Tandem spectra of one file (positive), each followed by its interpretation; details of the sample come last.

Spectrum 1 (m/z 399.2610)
328.2232,158 [C16H30N3O4+ (C3H5NO lost)] 268.1658,92 [C13H22N3O3+] 231.1705,101 [C11H23N2O3+] 197.1287,400 [C10H17N2O2+] 170.1012,63 169.1337,358 [C9H17N2O+] 169.0973,999 [C8H13N2O2+] 142.1060,33 141.1023,659 [C7H13N2O+] 129.0549,50 [C6H9O3+] 85.1019,36 72.0815,463 [C4H10N+] 71.0863,43 [C5H11+] 70.0659,352 [C4H8N+]
-> C19H35N4O5+; most likely C19H34N4O5 as [M+H]+. No structure assigned. Estimated probability 0.96. Retention 2.9 min.
Structure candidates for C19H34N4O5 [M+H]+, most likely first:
0.10 CC(C)CC(NC(=O)C(NC(=O)C1CCCN1C(=O)C(C)N)C(C)C)C(=O)O (in silico)
0.05 CCC(C)C(NC(=O)C(NC(=O)C1CCCN1C(=O)C(C)N)C(C)C)C(=O)O (in silico)
0.85 other

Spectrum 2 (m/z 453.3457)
453.3442,999 [C24H45N4O4+ (precursor)] 436.3365,105 435.3338,504 [C24H43N4O3+ (H2O lost)] 336.2279,215 [C18H30N3O3+] 326.2805,105 [C18H36N3O2+] 226.1917,148 [C12H24N3O+] 210.1492,356 [C12H20NO2+] 209.1651,410 [C12H21N2O+] 100.1126,167 [C6H14N+] 95.0861,54 [C7H11+] 89.0604,104 86.0972,91 [C5H12N+] 72.0816,53 [C4H10N+] 70.0659,55 [C4H8N+]
-> Ion formula C24H45N4O4+; adduct and structure open. Estimated probability 1.00. Retention 3.0 min.

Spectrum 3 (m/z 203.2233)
203.2232,82 [C10H27N4+ (precursor)] 130.1424,67 130.0864,26 129.1388,999 [C7H17N2+ (C3H10N2 lost)] 129.1025,64 114.0552,22 113.1158,42 112.1124,635 86.0970,30 84.0814,130 [C5H10N+] 72.0815,26 [C4H10N+] 60.0452,27 58.0660,26 [C3H8N+]
-> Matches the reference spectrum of Spermine. Formula C10H26N4, ion [M+H]+, structure NCCCNCCCCNCCCN. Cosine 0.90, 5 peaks. Retention 0.8 min.

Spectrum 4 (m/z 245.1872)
228.1954,28 221.9304,27 215.1277,41 201.1121,29 187.0967,31 170.1178,28 132.1021,47 [C6H14NO2+] 125.0963,53 97.1018,32 87.1002,42 86.0970,999 [C5H12N+] 85.0290,124 72.0815,206 [C4H10N+] 58.0660,234
-> Formula C12H24N2O3, ion [M+H]+. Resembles H-Leu-Ile-OH (CCC(C)C(NC(=O)C(N)CC(C)C)C(=O)O) but not peak for peak; possibly an isomer. The spectrum does not separate it from Leucylleucine (CC(C)CC(N)C(=O)NC(CC(C)C)C(=O)O). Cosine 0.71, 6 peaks. Retention 2.9 min.

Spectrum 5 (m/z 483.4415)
231.0438,81 177.0336,48 147.0652,594 [C6H11O4+] 136.0618,96 129.0549,855 [C6H9O3+] 113.1328,44 [C8H17+] 111.0444,371 [C6H7O2+] 101.0601,617 [C5H9O2+] 99.1174,185 [C7H15+] 98.1069,90 85.1018,999 [C6H13+] 83.0499,41 [C5H7O+] 71.0863,937 [C5H11+] 57.0707,859 [C4H9+]
-> Ion formula C30H59O4+; adduct and structure open. Estimated probability 0.98. Retention 1.7 min.

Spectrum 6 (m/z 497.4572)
147.0652,535 [C6H11O4+] 130.0581,35 129.0548,703 [C6H9O3+] 113.1330,72 [C8H17+] 111.0444,330 [C6H7O2+] 101.0601,503 [C5H9O2+] 99.1172,154 [C7H15+] 86.1051,38 85.1017,904 [C6H13+] 83.0498,42 [C5H7O+] 72.0897,46 71.0863,999 [C5H11+] 57.0707,738 [C4H9+] 55.0551,38
-> Best formula C31H60O4 as [M+H]+; not identified further. Retention 2.2 min.

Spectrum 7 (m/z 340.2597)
340.2596,910 [C18H34N3O3+ (precursor)] 323.2523,166 322.2489,999 [C18H32N3O2+ (H2O lost)] 318.9420,44 300.9313,103 226.1912,57 [C12H24N3O+] 223.1442,57 [C12H19N2O2+] 214.2002,47 213.1962,507 [C12H25N2O+] 210.1492,61 [C12H20NO2+] 209.1651,121 [C12H21N2O+] 196.1696,102 [C12H22NO+] 114.0917,67 [C6H12NO+] 100.1125,216 [C6H14N+]
-> C18H34N3O3+; most likely C18H33N3O3 as [M+H]+. No structure assigned. Estimated probability 0.89. Retention 2.9 min.
Structure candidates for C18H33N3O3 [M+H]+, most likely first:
0.17 O=C1CCCCCNC(=O)CCCCC(=O)NCCCCCCN1 (in silico)
0.12 O=C1CCCCCNC(=O)CCCCCNC(=O)CCCCCN1
0.71 other

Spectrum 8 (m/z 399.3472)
288.0062,320 242.0009,194 147.0654,743 [C6H11O4+] 142.9485,59 129.0549,999 [C6H9O3+] 111.0443,403 [C6H7O2+] 106.0268,150 101.0602,637 [C5H9O2+] 90.9773,103 85.1018,581 [C6H13+] 84.0451,108 80.9486,134 71.0863,779 [C5H11+] 57.0707,330 [C4H9+]
-> C24H47O4+; most likely C24H46O4 as [M+H]+. No structure assigned. Estimated probability 0.90. Retention 1.3 min.
Structure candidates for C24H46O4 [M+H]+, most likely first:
0.17 bis(7-methyloctyl) hexanedioate, CC(C)CCCCCCOC(=O)CCCCC(=O)OCCCCCCC(C)C
0.05 6-(16-methylheptadecoxy)-6-oxohexanoic acid, CC(C)CCCCCCCCCCCCCCCOC(=O)CCCCC(=O)O
0.03 dinonyl hexanedioate, CCCCCCCCCOC(=O)CCCCC(=O)OCCCCCCCCC
0.03 6-octadecoxy-6-oxohexanoic acid, CCCCCCCCCCCCCCCCCCOC(=O)CCCCC(=O)O
0.72 other

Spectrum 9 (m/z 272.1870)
272.1857,835 [C14H26NO4+ (precursor)] 140.1434,187 [C9H18N+] 133.0497,47 [C5H9O4+] 124.1203,36 123.1170,475 [C9H15+] 117.0701,28 115.0392,79 [C5H7O3+] 95.0860,21 84.0814,89 [C5H10N+] 81.0705,68 [C6H9+] 72.0816,27 59.0693,28 58.0659,999 [C3H8N+]
-> C14H26NO4+; most likely C14H25NO4 as [M+H]+. No structure assigned. Estimated probability 0.98. Retention 2.9 min.
Structure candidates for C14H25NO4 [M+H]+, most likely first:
0.25 COC(=O)CCC(=O)OC1CC(C)(C)NC(C)(C)C1
0.23 CC1(C)CC(OC(=O)CCCC(=O)O)CC(C)(C)N1
0.04 CC(CC(=O)OC1CC(C)(C)NC(C)(C)C1)C(=O)O
0.48 other

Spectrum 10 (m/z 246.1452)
229.1183,263 [C10H17N2O4+ (NH3 lost)] 228.1345,967 [C10H18N3O3+ (H2O lost)] 223.8935,398 222.9466,271 199.9285,185 183.1130,999 [C9H15N2O2+ (CH5NO2 lost)] 182.1291,181 [C9H16N3O+ (CH2O2 + H2O lost)] 135.1169,144 121.1013,146 [C9H13+] 118.0866,447 [C5H12NO2+] 86.0971,235 [C5H12N+] 84.0451,233 [C4H6NO+] 83.0610,189 [C4H7N2+] 72.0815,148 [C4H10N+]
-> Ion formula C10H20N3O4+; adduct and structure open. Estimated probability 0.97. Retention 1.6 min.

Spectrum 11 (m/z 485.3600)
485.3589,432 [C26H49N2O6+ (precursor)] 385.2696,122 [C20H37N2O5+] 302.1963,194 [C15H28NO5+] 202.1073,56 [C9H16NO4+] 185.1734,43 184.1698,575 [C11H22NO+] 129.1024,50 [C6H13N2O+] 128.1071,60 [C7H14NO+] 123.1170,61 [C9H15+] 110.0715,38 103.0950,42 102.0917,999 [C5H12NO+] 84.0814,60 [C5H10N+] 70.0658,55 [C4H8N+]
-> C26H49N2O6+; most likely C26H48N2O6 as [M+H]+. No structure assigned. Class: Piperidines. Estimated probability 0.97. Retention 2.7 min.
Structure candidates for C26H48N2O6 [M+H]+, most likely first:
0.49 CC1(C)CC(OC(=O)CCC(=O)OC2CC(C)(C)N(CCO)C(C)(C)C2)CC(C)(C)N1CCO
0.05 CCON1C(C)(C)CC(OC(=O)CCC(=O)OC2CC(C)(C)N(OCC)C(C)(C)C2)CC1(C)C
0.46 other

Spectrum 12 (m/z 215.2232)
215.2230,104 [C11H27N4+ (precursor)] 198.1967,42 [C11H24N3+ (NH3 lost)] 141.1387,189 [C8H17N2+ (C3H10N2 lost)] 141.0005,36 129.1388,289 [C7H17N2+ (C4H10N2 lost)] 129.1025,33 128.1268,23 127.1232,324 [C7H15N2+ (C4H12N2 lost)] 112.1124,89 [C7H14N+] 110.0967,37 98.0969,33 85.0847,49 84.0814,999 [C5H10N+] 72.0815,30
-> C11H27N4+; most likely C11H26N4 as [M+H]+. No structure assigned. Class: Organonitrogen compounds. Estimated probability 0.97. Retention 0.8 min.
Structure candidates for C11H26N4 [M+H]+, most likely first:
0.23 C=NCCCNCCCCNCCCN
0.06 1,4,8,12-tetrazacyclopentadecane, C1CNCCCNCCNCCCNC1
0.04 1,4,7,11-tetrazacyclopentadecane, C1CCNCCNCCNCCCNC1
0.67 other

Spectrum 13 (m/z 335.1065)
335.1057,999 [C16H19N2O4S+ (precursor)] 290.1034,22 289.1004,147 [C15H17N2O2S+ (CH2O2 lost)] 177.0740,9 176.0706,102 [C10H10NO2+] 174.0584,53 [C7H12NO2S+] 160.0426,120 [C6H10NO2S+] 159.0917,25 [C10H11N2+] 148.0756,7 [C9H10NO+] 146.0633,14 [C6H12NOS+] 128.0529,126 [C6H10NS+] 114.0375,10 100.0397,23 [C4H6NO2+] 91.0544,8
-> Neutral formula C16H18N2O4S ([M+H]+); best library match Penicillin G, SMILES CC1(C)SC2C(NC(=O)Cc3ccccc3)C(=O)N2C1C(=O)O. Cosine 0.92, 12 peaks. Retention 2.9 min.

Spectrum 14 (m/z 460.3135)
216.1232,131 [C10H18NO4+] 177.1126,97 [C8H17O4+] 136.0760,54 133.0861,636 [C6H13O3+] 129.1023,95 123.1173,70 [C9H15+] 120.0809,131 107.0706,60 [C4H11O3+] 89.0603,999 [C4H9O2+] 87.0447,58 [C4H7O2+] 86.0971,248 84.0814,122 72.0816,92 70.0659,124
-> Ion formula C20H46NO10+; adduct and structure open. Estimated probability 0.99. Retention 2.8 min.

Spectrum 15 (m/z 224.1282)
224.1283,999 [C12H18NO3+ (precursor)] 200.9725,30 177.9566,33 166.0580,58 165.0548,634 [C9H9O3+ (C3H9N lost)] 156.9836,18 155.9748,40 149.0235,44 121.0651,218 [C8H9O+] 119.0495,21 93.0704,168 [C7H9+] 79.0549,42 [C6H7+] 60.0816,63 [C3H10N+] 58.0660,97 [C3H8N+]
-> Ion formula C12H18NO3+; adduct and structure open. Estimated probability 1.00. Retention 1.4 min.

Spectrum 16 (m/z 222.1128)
222.1126,999 [C12H16NO3+ (precursor)] 193.1591,53 179.1262,71 178.1229,660 [C11H16NO+ (CO2 lost)] 165.0548,44 [C9H9O3+ (C3H7N lost)] 163.0391,245 [C9H7O3+ (C3H9N lost)] 149.0234,211 [C8H5O3+ (C4H11N lost)] 135.0442,65 [C8H7O2+ (C4H9NO lost)] 121.0651,48 [C8H9O+] 119.0495,536 [C8H7O+] 111.0808,75 [C7H11O+] 95.0861,45 [C7H11+] 91.0542,55 [C7H7+] 58.0660,319 [C3H8N+]
-> Ion formula C12H16NO3+; adduct and structure open. Estimated probability 1.00. Retention 0.6 min.

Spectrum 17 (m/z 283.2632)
268.9784,527 242.9447,892 231.8996,802 149.1328,550 [C11H17+] 135.1169,716 [C10H15+] 109.1016,732 [C8H13+] 97.1016,714 [C7H13+] 95.0860,999 [C7H11+] 85.1018,508 [C6H13+] 83.0861,936 [C6H11+] 81.0706,703 [C6H9+] 71.0863,608 [C5H11+] 69.0706,746 [C5H9+] 57.0707,711 [C4H9+]
-> Ion formula C18H35O2+; adduct and structure open. Estimated probability 1.00. Retention 2.1 min.

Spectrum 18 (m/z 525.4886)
513.7431,43 421.7715,43 147.0650,358 [C6H11O4+] 129.0549,358 [C6H9O3+] 126.0042,34 111.0444,258 [C6H7O2+] 109.1013,46 [C8H13+] 101.0599,293 [C5H9O2+] 99.1176,53 [C7H15+] 98.1049,39 85.1017,742 [C6H13+] 71.0862,999 [C5H11+] 57.0707,530 [C4H9+]
-> Ion formula probably C33H65O4+. Class: Fatty Acyls. Estimated probability 0.79. Retention 2.5 min.

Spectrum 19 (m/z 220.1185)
220.1174,220 [C9H18NO5+ (precursor)] 203.1108,34 202.1073,348 [C9H16NO4+ (H2O lost)] 184.0968,269 [C9H14NO3+ (2 H2O lost)] 174.1126,33 [C8H16NO3+ (CH2O2 lost)] 166.0862,35 [C9H12NO2+ (3 H2O lost)] 142.0863,68 [C7H12NO2+ (C2H6O3 lost)] 124.0758,95 [C7H10NO+ (C2H8O4 lost)] 116.0344,197 [C4H6NO3+] 103.0757,97 [C5H11O2+] 95.0495,32 [C6H7O+] 90.0554,999 [C3H8NO2+] 85.0653,47 [C5H9O+] 72.0451,50 [C3H6NO+]
-> Putatively pantothenic acid (C9H17NO5, [M+H]+): CC(C)(CO)C(O)C(=O)NCCC(=O)O. Retention 2.6 min.

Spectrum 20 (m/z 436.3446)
391.2632,160 202.1076,115 [C9H16NO4+] 167.0340,159 [C8H7O4+] 149.0234,999 [C8H5O3+] 123.1173,117 [C9H15+] 120.0807,100 102.0917,85 98.9846,87 86.0970,283 84.0815,132 72.0815,135 71.0863,195 [C5H11+] 70.0658,106 57.0707,117 [C4H9+]
-> Ion formula C26H46NO4+; adduct and structure open. Estimated probability 0.99. Retention 2.9 min.

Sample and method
Source: Mus musculus
Instrument: Q Exactive Plus
Treatment: acetamiprid
Strain: Neuro-2a
Material: cells
Dataset: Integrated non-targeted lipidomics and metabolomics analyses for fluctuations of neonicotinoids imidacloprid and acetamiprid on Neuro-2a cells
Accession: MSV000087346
